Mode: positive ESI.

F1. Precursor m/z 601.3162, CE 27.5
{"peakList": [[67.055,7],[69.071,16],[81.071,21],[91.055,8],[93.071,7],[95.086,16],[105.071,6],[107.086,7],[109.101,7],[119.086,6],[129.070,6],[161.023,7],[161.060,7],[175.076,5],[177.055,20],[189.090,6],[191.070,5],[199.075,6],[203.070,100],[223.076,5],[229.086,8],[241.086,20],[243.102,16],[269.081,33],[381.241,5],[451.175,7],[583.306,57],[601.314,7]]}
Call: Ion C37H45O7+; neutral C37H44O7, RDBE 16; structure open.
Peak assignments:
  67.055 = C5H7+
  69.071 = C5H9+
  81.071 = C6H9+
  91.055 = C7H7+
  93.071 = C7H9+
  95.086 = C7H11+
  105.071 = C8H9+
  107.086 = C8H11+
  109.101 = C8H13+
  119.086 = C9H11+
  129.070 = C10H9+
  161.023 = C9H5O3+
  161.060 = C10H9O2+
  175.076 = C11H11O2+
  177.055 = C10H9O3+
  189.090 = C12H13O2+
  191.070 = C11H11O3+
  199.075 = C13H11O2+
  203.070 = C12H11O3+
  223.076 = C15H11O2+
  229.086 = C14H13O3+
  241.086 = C15H13O3+
  243.102 = C15H15O3+
  269.081 = C16H13O4+
  451.175 = C26H27O7+
  583.306 = C37H43O6+
  601.314 = C37H45O7+ precursor

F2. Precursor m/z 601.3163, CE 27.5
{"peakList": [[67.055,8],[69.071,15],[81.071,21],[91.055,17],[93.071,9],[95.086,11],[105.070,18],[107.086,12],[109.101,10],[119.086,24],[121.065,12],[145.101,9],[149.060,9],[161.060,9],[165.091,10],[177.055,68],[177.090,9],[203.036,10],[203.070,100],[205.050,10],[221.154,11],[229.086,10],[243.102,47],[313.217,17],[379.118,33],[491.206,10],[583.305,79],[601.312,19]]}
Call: Best formula C37H44O7 as [M+H]+; not identified further.
Peak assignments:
  67.055 = C5H7+
  69.071 = C5H9+
  81.071 = C6H9+
  91.055 = C7H7+
  93.071 = C7H9+
  95.086 = C7H11+
  105.070 = C8H9+
  107.086 = C8H11+
  109.101 = C8H13+
  119.086 = C9H11+
  121.065 = C8H9O+
  145.101 = C11H13+
  149.060 = C9H9O2+
  161.060 = C10H9O2+
  165.091 = C10H13O2+
  177.055 = C10H9O3+
  203.070 = C12H11O3+
  205.050 = C11H9O4+
  221.154 = C14H21O2+
  229.086 = C14H13O3+
  243.102 = C15H15O3+
  313.217 = C21H29O2+
  379.118 = C22H19O6+
  491.206 = C29H31O7+
  583.305 = C37H43O6+
  601.312 = C37H45O7+ precursor

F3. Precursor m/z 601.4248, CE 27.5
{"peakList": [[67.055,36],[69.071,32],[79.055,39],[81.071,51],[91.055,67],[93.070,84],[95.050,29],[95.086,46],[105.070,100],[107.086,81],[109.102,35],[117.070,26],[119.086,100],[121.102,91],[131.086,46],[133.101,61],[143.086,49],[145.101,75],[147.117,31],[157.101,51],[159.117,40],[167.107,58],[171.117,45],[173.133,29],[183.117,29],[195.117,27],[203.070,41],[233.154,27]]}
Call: Composition C40H57O4+; not identified further. Likely class: Prenol lipids. Confidence 0.99.
Peak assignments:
  67.055 = C5H7+
  69.071 = C5H9+
  79.055 = C6H7+
  81.071 = C6H9+
  91.055 = C7H7+
  93.070 = C7H9+
  95.050 = C6H7O+
  95.086 = C7H11+
  105.070 = C8H9+
  107.086 = C8H11+
  109.102 = C8H13+
  117.070 = C9H9+
  119.086 = C9H11+
  121.102 = C9H13+
  131.086 = C10H11+
  133.101 = C10H13+
  143.086 = C11H11+
  145.101 = C11H13+
  147.117 = C11H15+
  157.101 = C12H13+
  159.117 = C12H15+
  167.107 = C10H15O2+
  171.117 = C13H15+
  173.133 = C13H17+
  183.117 = C14H15+
  195.117 = C15H15+
  203.070 = C12H11O3+
  233.154 = C15H21O2+

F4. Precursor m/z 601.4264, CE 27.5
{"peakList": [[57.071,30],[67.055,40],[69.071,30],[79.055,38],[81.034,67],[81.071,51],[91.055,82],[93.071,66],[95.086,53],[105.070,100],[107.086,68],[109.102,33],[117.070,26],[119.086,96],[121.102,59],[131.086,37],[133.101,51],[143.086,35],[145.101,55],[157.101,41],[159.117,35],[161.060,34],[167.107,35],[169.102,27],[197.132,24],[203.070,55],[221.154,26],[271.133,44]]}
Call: Composition C40H57O4+; not identified further. Confidence 0.99.
Peak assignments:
  57.071 = C4H9+
  67.055 = C5H7+
  69.071 = C5H9+
  79.055 = C6H7+
  81.034 = C5H5O+
  81.071 = C6H9+
  91.055 = C7H7+
  93.071 = C7H9+
  95.086 = C7H11+
  105.070 = C8H9+
  107.086 = C8H11+
  109.102 = C8H13+
  117.070 = C9H9+
  119.086 = C9H11+
  121.102 = C9H13+
  131.086 = C10H11+
  133.101 = C10H13+
  143.086 = C11H11+
  145.101 = C11H13+
  157.101 = C12H13+
  159.117 = C12H15+
  161.060 = C10H9O2+
  167.107 = C10H15O2+
  169.102 = C13H13+
  197.132 = C15H17+
  203.070 = C12H11O3+
  221.154 = C14H21O2+
  271.133 = C17H19O3+

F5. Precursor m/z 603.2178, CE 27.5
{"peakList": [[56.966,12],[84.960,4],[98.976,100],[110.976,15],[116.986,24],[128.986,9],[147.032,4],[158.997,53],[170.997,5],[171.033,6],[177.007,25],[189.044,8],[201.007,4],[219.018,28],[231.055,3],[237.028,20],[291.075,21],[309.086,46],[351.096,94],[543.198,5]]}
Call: Unknown.

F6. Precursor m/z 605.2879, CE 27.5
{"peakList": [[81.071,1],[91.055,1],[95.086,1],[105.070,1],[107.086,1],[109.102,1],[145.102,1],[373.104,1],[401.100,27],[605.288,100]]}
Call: No annotation.

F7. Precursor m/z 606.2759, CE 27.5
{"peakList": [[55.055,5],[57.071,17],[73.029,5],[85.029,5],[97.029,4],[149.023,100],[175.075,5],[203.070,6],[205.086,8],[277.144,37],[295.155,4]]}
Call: Likely formula C27H40O14 ([M+NH4]+, ion C27H44NO14+). Confidence 0.98.
Peak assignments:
  55.055 = C4H7+
  57.071 = C4H9+
  73.029 = C3H5O2+
  85.029 = C4H5O2+
  149.023 = C8H5O3+
  175.075 = C11H11O2+
  203.070 = C12H11O3+
  205.086 = C12H13O3+
  277.144 = C16H21O4+

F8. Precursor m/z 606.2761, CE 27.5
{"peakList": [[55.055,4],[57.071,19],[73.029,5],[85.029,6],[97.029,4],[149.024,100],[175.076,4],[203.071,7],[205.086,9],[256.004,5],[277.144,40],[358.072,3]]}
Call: Likely formula C27H40O14 ([M+NH4]+, ion C27H44NO14+). Confidence 0.97.
Peak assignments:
  55.055 = C4H7+
  57.071 = C4H9+
  73.029 = C3H5O2+
  85.029 = C4H5O2+
  149.024 = C8H5O3+
  175.076 = C11H11O2+
  203.071 = C12H11O3+
  205.086 = C12H13O3+
  277.144 = C16H21O4+

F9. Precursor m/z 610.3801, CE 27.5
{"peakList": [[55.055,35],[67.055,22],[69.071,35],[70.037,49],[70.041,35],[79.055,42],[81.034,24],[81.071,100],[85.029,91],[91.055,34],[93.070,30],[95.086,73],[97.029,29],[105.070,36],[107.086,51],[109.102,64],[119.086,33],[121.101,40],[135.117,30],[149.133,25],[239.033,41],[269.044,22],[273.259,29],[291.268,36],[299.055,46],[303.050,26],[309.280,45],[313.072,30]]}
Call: Likely formula C29H52O12 ([M+NH4]+, ion C29H56NO12+). Confidence 0.92.
Peak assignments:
  55.055 = C4H7+
  67.055 = C5H7+
  69.071 = C5H9+
  79.055 = C6H7+
  81.034 = C5H5O+
  81.071 = C6H9+
  85.029 = C4H5O2+
  91.055 = C7H7+
  93.070 = C7H9+
  95.086 = C7H11+
  97.029 = C5H5O2+
  105.070 = C8H9+
  107.086 = C8H11+
  109.102 = C8H13+
  119.086 = C9H11+
  121.101 = C9H13+
  135.117 = C10H15+
  149.133 = C11H17+
  269.044 = C15H9O5+
  273.259 = C20H33+
  291.268 = C20H35O+
  309.280 = C20H37O2+

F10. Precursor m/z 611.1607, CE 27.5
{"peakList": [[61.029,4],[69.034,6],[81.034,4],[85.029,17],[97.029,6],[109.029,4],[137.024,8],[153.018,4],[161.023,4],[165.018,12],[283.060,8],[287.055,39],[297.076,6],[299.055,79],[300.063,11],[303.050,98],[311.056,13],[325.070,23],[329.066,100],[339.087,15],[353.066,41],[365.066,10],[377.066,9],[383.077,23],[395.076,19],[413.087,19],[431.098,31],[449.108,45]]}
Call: Composition C27H31O16+; not identified further. Likely class: Flavonoids. Confidence 1.00.
Peak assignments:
  61.029 = C2H5O2+
  69.034 = C4H5O+
  81.034 = C5H5O+
  85.029 = C4H5O2+
  97.029 = C5H5O2+
  137.024 = C7H5O3+
  165.018 = C8H5O4+
  283.060 = C16H11O5+
  287.055 = C15H11O6+
  297.076 = C17H13O5+
  299.055 = C16H11O6+
  300.063 = C16H12O6+•
  303.050 = C15H11O7+
  311.056 = C17H11O6+
  325.070 = C18H13O6+
  329.066 = C17H13O7+
  339.087 = C19H15O6+
  353.066 = C19H13O7+
  383.077 = C20H15O8+
  413.087 = C21H17O9+
  431.098 = C21H19O10+
  449.108 = C21H21O11+

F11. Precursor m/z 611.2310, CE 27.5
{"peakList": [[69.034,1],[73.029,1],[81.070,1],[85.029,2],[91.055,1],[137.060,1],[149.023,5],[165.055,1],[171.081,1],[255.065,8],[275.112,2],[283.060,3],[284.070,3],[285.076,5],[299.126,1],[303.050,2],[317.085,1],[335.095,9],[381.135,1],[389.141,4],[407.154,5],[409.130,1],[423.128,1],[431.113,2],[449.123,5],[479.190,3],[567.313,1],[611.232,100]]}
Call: Likely formula C27H40O14 ([M+Na]+, ion C27H40NaO14+). Confidence 0.99.
Peak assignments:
  69.034 = C4H5O+
  73.029 = C3H5O2+
  81.070 = C6H9+
  85.029 = C4H5O2+
  91.055 = C7H7+
  137.060 = C8H9O2+
  149.023 = C8H5O3+
  165.055 = C9H9O3+
  171.081 = C12H11O+
  255.065 = C15H11O4+
  283.060 = C16H11O5+
  285.076 = C16H13O5+
  299.126 = C16H20NaO4+
  303.050 = C15H11O7+
  317.085 = C11H18NaO9+
  335.095 = C11H20NaO10+
  389.141 = C15H26NaO10+
  407.154 = C17H27O11+
  423.128 = C20H23O10+
  479.190 = C22H32NaO10+
  611.232 = C27H40NaO14+ precursor

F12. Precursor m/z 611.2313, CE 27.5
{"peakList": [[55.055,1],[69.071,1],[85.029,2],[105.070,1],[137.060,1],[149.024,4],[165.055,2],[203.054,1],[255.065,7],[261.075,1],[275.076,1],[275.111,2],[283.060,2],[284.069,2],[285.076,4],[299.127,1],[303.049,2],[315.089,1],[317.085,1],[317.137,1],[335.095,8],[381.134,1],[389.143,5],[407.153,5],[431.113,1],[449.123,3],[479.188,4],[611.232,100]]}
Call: Likely formula C27H40O14 ([M+Na]+, ion C27H40NaO14+). Confidence 0.99.
Peak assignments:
  55.055 = C4H7+
  69.071 = C5H9+
  85.029 = C4H5O2+
  105.070 = C8H9+
  137.060 = C8H9O2+
  149.024 = C8H5O3+
  165.055 = C9H9O3+
  255.065 = C15H11O4+
  275.076 = C11H15O8+
  275.111 = C10H20NaO7+
  283.060 = C16H11O5+
  284.069 = C16H12O5+•
  285.076 = C16H13O5+
  299.127 = C16H20NaO4+
  317.085 = C11H18NaO9+
  317.137 = C16H22NaO5+
  335.095 = C11H20NaO10+
  389.143 = C15H26NaO10+
  407.153 = C15H28NaO11+
  479.188 = C22H32NaO10+
  611.232 = C27H40NaO14+ precursor

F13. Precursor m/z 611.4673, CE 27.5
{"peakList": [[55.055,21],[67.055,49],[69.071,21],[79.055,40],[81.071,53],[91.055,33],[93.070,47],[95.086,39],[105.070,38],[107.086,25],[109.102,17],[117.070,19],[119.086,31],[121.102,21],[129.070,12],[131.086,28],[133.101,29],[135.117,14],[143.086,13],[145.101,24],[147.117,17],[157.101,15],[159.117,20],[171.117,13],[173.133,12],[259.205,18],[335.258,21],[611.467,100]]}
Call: Composition C39H63O5+; not identified further. Confidence 0.99.
Peak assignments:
  55.055 = C4H7+
  67.055 = C5H7+
  69.071 = C5H9+
  79.055 = C6H7+
  81.071 = C6H9+
  91.055 = C7H7+
  93.070 = C7H9+
  95.086 = C7H11+
  105.070 = C8H9+
  107.086 = C8H11+
  109.102 = C8H13+
  117.070 = C9H9+
  119.086 = C9H11+
  121.102 = C9H13+
  129.070 = C10H9+
  131.086 = C10H11+
  133.101 = C10H13+
  135.117 = C10H15+
  143.086 = C11H11+
  145.101 = C11H13+
  147.117 = C11H15+
  157.101 = C12H13+
  159.117 = C12H15+
  171.117 = C13H15+
  173.133 = C13H17+
  259.205 = C18H27O+
  335.258 = C21H35O3+
  611.467 = C39H63O5+ precursor

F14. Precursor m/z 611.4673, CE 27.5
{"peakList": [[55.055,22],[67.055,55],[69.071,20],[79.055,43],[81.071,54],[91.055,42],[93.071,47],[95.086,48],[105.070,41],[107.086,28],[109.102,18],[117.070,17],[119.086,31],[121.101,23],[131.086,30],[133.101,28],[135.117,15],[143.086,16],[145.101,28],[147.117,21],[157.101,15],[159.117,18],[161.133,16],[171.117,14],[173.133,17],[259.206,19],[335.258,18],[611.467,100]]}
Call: Composition C39H63O5+; not identified further. Confidence 0.99.
Peak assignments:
  55.055 = C4H7+
  67.055 = C5H7+
  69.071 = C5H9+
  79.055 = C6H7+
  81.071 = C6H9+
  91.055 = C7H7+
  93.071 = C7H9+
  95.086 = C7H11+
  105.070 = C8H9+
  107.086 = C8H11+
  109.102 = C8H13+
  117.070 = C9H9+
  119.086 = C9H11+
  121.101 = C9H13+
  131.086 = C10H11+
  133.101 = C10H13+
  135.117 = C10H15+
  143.086 = C11H11+
  145.101 = C11H13+
  147.117 = C11H15+
  157.101 = C12H13+
  159.117 = C12H15+
  161.133 = C12H17+
  171.117 = C13H15+
  173.133 = C13H17+
  259.206 = C18H27O+
  335.258 = C21H35O3+
  611.467 = C39H63O5+ precursor

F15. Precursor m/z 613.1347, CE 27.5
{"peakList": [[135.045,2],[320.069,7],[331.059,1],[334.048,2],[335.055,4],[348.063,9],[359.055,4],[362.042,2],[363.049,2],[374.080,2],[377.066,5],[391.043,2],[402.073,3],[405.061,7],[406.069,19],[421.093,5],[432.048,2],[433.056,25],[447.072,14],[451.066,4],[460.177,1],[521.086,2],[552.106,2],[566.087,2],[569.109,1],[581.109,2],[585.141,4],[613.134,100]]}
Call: Best ion formula, uncertain: C33H25O12+. Confidence 0.61.
Peak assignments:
  135.045 = C8H7O2+
  320.069 = C19H12O5+•
  335.055 = C19H11O6+
  348.063 = C20H12O6+•
  359.055 = C21H11O6+
  363.049 = C20H11O7+
  377.066 = C21H13O7+
  402.073 = C23H14O7+•
  405.061 = C22H13O8+
  406.069 = C22H14O8+•
  421.093 = C23H17O8+
  433.056 = C23H13O9+
  447.072 = C24H15O9+
  451.066 = C23H15O10+
  569.109 = C31H21O11+
  581.109 = C32H21O11+
  585.141 = C32H25O11+
  613.134 = C33H25O12+ precursor

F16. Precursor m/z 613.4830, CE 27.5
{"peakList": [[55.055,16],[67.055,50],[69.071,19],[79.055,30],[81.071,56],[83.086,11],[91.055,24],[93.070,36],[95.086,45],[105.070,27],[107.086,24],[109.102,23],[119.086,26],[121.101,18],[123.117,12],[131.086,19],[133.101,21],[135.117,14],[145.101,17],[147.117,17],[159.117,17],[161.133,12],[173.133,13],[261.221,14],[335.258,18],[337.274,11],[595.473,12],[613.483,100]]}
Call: Likely formula C39H64O5 ([M+H]+, ion C39H65O5+). Likely class: Glycerolipids. Confidence 0.98.
Peak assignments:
  55.055 = C4H7+
  67.055 = C5H7+
  69.071 = C5H9+
  79.055 = C6H7+
  81.071 = C6H9+
  83.086 = C6H11+
  91.055 = C7H7+
  93.070 = C7H9+
  95.086 = C7H11+
  105.070 = C8H9+
  107.086 = C8H11+
  109.102 = C8H13+
  119.086 = C9H11+
  121.101 = C9H13+
  123.117 = C9H15+
  131.086 = C10H11+
  133.101 = C10H13+
  135.117 = C10H15+
  145.101 = C11H13+
  147.117 = C11H15+
  159.117 = C12H15+
  161.133 = C12H17+
  173.133 = C13H17+
  261.221 = C18H29O+
  335.258 = C21H35O3+
  337.274 = C21H37O3+
  595.473 = C39H63O4+
  613.483 = C39H65O5+ precursor

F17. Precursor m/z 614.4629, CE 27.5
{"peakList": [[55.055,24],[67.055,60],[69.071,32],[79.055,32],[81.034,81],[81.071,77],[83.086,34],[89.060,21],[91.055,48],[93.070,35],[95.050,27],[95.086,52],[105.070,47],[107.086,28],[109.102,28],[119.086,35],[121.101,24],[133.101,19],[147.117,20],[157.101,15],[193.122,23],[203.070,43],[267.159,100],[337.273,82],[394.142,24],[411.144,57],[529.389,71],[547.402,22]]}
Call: Likely formula C34H60O8 ([M+NH4]+, ion C34H64NO8+). Confidence 0.97.
Peak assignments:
  55.055 = C4H7+
  67.055 = C5H7+
  69.071 = C5H9+
  79.055 = C6H7+
  81.034 = C5H5O+
  81.071 = C6H9+
  83.086 = C6H11+
  91.055 = C7H7+
  93.070 = C7H9+
  95.050 = C6H7O+
  95.086 = C7H11+
  105.070 = C8H9+
  107.086 = C8H11+
  109.102 = C8H13+
  119.086 = C9H11+
  121.101 = C9H13+
  133.101 = C10H13+
  147.117 = C11H15+
  157.101 = C12H13+
  193.122 = C12H17O2+
  203.070 = C12H11O3+
  267.159 = C15H23O4+
  337.273 = C21H37O3+
  529.389 = C33H53O5+
  547.402 = C33H55O6+

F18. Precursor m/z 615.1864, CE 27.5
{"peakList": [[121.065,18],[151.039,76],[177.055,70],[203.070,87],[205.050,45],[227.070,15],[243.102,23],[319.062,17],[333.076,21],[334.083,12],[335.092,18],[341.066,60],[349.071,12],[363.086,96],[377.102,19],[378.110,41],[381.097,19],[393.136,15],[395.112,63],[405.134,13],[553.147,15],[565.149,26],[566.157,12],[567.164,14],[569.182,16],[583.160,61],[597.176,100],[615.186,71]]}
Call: Likely formula C34H30O11 ([M+H]+, ion C34H31O11+). Confidence 0.84.
Peak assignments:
  121.065 = C8H9O+
  151.039 = C8H7O3+
  177.055 = C10H9O3+
  203.070 = C12H11O3+
  205.050 = C11H9O4+
  227.070 = C14H11O3+
  243.102 = C15H15O3+
  333.076 = C20H13O5+
  334.083 = C20H14O5+•
  335.092 = C20H15O5+
  341.066 = C18H13O7+
  349.071 = C20H13O6+
  363.086 = C21H15O6+
  377.102 = C22H17O6+
  378.110 = C22H18O6+•
  381.097 = C21H17O7+
  395.112 = C22H19O7+
  405.134 = C24H21O6+
  565.149 = C33H25O9+
  566.157 = C33H26O9+•
  567.164 = C33H27O9+
  569.182 = C33H29O9+
  583.160 = C33H27O10+
  597.176 = C34H29O10+
  615.186 = C34H31O11+ precursor

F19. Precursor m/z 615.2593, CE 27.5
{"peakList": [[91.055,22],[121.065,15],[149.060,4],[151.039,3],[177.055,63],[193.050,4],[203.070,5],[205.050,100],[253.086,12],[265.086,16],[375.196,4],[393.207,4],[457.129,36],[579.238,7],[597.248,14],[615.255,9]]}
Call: Best ion formula, uncertain: C36H39O9+. Confidence 0.76.
Peak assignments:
  91.055 = C7H7+
  121.065 = C8H9O+
  149.060 = C9H9O2+
  177.055 = C10H9O3+
  203.070 = C12H11O3+
  205.050 = C11H9O4+
  253.086 = C16H13O3+
  265.086 = C17H13O3+
  393.207 = C25H29O4+
  457.129 = C27H21O7+
  579.238 = C36H35O7+
  597.248 = C36H37O8+
  615.255 = C36H39O9+ precursor

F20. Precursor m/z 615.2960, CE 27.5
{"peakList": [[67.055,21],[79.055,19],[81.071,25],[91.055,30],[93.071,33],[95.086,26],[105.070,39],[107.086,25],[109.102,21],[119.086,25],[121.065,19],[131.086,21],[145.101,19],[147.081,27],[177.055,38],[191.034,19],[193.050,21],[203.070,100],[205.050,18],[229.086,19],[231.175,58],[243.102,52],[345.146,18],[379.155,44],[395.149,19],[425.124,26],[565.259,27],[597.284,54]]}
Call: Best formula C37H42O8 as [M+H]+; not identified further.
Peak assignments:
  67.055 = C5H7+
  79.055 = C6H7+
  81.071 = C6H9+
  91.055 = C7H7+
  93.071 = C7H9+
  95.086 = C7H11+
  105.070 = C8H9+
  107.086 = C8H11+
  109.102 = C8H13+
  119.086 = C9H11+
  121.065 = C8H9O+
  131.086 = C10H11+
  145.101 = C11H13+
  147.081 = C10H11O+
  177.055 = C10H9O3+
  191.034 = C10H7O4+
  193.050 = C10H9O4+
  203.070 = C12H11O3+
  205.050 = C11H9O4+
  229.086 = C14H13O3+
  231.175 = C16H23O+
  243.102 = C15H15O3+
  379.155 = C23H23O5+
  395.149 = C23H23O6+
  425.124 = C23H21O8+
  565.259 = C36H37O6+
  597.284 = C37H41O7+

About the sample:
Species named by the depositors: Amorpha fruticosa
Acquired on: Q Exactive
Dataset: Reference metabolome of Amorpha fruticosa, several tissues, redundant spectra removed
